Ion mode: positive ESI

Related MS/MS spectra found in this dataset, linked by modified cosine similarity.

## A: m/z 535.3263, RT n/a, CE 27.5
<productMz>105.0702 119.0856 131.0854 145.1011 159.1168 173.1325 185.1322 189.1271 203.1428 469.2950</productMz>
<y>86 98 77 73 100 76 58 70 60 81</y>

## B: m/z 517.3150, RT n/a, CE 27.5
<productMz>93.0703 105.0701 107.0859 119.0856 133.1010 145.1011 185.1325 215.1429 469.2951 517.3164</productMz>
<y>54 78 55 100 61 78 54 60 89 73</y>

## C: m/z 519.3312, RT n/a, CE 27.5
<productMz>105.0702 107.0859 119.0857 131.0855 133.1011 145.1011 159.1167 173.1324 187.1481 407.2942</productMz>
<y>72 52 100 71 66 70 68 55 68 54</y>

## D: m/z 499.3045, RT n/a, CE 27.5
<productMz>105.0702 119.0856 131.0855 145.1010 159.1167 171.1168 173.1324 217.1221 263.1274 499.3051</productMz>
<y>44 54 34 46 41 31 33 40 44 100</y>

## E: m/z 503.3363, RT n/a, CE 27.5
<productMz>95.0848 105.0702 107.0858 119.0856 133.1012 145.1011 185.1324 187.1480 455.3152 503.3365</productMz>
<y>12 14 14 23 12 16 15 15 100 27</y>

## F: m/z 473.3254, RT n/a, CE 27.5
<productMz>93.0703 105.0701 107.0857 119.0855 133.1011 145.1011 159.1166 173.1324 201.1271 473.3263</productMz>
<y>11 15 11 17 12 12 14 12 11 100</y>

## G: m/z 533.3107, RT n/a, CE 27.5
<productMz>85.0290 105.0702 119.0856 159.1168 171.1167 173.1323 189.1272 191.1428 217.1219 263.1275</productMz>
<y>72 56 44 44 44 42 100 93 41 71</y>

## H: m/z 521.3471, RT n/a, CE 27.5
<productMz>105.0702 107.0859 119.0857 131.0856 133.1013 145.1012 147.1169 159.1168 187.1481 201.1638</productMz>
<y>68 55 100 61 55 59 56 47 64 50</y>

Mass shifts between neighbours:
B to A: +18.0113, +H2O
C to A: +15.9951, +O
D to B: +18.0105, +H2O
E to B: +13.9787, +O -H2
F to B: +43.9896, +CO2
B to G: +15.9957, +O
C to H: +2.0159, +H2

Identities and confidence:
A: Level 3: C30H46O8 | [M+H]+ | (1alpha,2alpha,3beta,5xi,9xi,13xi,14xi,18xi)-1,2,3,22,23,29-Hexahydroxy-13,27-cycloolean-11-en-28-oic acid or isomer | CC1(CO)CC(O)C2(C(=O)O)CCC34CC3(C=CC3C5(C)C(O)C(O)C(O)C(C)(CO)C5CCC34C)C2C1. (Prenol lipids)
B: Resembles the [M+H]+ spectrum of Platicodigenin (CC1(C)CCC2(C(=O)O)C(O)CC3(C)C(=CCC4C5(C)CC(O)C(O)C(CO)(CO)C5CCC43C)C2C1, m/z 521.3473); the precursor differs by -H4. (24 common, 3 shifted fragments) That gives C30H44O7 ([M+H]+). The scaffold is a hypothesis.
C: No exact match. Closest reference: (1alpha,2alpha,3beta,5xi,9xi,13xi,14xi,18xi)-1,2,3,22,23,29-Hexahydroxy-13,27-cycloolean-11-en-28-oic acid, CC1(CO)CC(O)C2(C(=O)O)CCC34CC3(C=CC3C5(C)C(O)C(O)C(O)C(C)(CO)C5CCC34C)C2C1 ([M+H]+ 535.3265), shifted by -15.9949 (-O). (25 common, 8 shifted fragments) So [M+H]+ of C30H46O7. The formula is firmer than the structure.
D: The ion is C30H43O6+. Likely class: Prenol lipids.
E: The ion is C30H47O6+. Confidence 1.00.
F: Level 3: related to the [M+H]+ ion of Enoxolone, CC1(C(=O)O)CCC2(C)CCC3(C)C(=C2C1)CC(=O)C1C2(C)CCC(O)C(C)(C)C2CCC13C, with +O -CH2 (+1.9793 Da). (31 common, 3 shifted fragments) That gives C29H44O5 ([M+H]+). The link is tentative.
G: analog of B with +O: C30H44O8 as [M+H]+ (level 3).
H: C30H49O7+; most likely C30H48O7 as [M+H]+. No structure assigned. Likely class: Steroids and steroid derivatives.
